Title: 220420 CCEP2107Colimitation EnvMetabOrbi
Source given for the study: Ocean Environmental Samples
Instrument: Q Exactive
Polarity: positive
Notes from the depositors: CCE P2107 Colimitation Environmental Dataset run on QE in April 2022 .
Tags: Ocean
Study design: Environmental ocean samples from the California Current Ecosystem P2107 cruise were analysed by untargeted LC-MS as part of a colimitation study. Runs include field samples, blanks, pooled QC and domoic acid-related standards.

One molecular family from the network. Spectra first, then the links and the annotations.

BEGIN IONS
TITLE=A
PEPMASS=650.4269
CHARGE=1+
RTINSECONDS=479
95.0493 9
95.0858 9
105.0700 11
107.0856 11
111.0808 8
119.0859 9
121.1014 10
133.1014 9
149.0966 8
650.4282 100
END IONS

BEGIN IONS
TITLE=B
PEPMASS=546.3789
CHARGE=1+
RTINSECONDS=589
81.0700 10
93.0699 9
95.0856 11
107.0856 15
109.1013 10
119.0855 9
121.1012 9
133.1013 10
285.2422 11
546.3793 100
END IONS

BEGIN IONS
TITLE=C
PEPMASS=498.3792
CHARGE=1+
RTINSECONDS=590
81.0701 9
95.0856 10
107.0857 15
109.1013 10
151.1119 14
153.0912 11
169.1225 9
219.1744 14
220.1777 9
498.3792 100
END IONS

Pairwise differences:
A vs B: delta m/z 104.0480, +C4H8O3
B vs C: delta m/z 47.9997, +C4

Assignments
B: Lipid: LDGTS 22:6 (C32H51NO6, [M+H]+). The chain is known only by its carbons and double bonds.
A: Fragment formulas: 133.1014 C10H13+, 121.1014 C9H13+, 107.0856 C8H11+, 105.0700 C8H9+, 95.0858 C7H11+, 95.0493 C6H7O+. Level 4: C36H60NO9+.
C: lyso-DGTS or lyso-DGTA betaine lipid; LDGTS 18:2; C28H51NO6; [M+H]+. Double-bond position and branching are not determined.
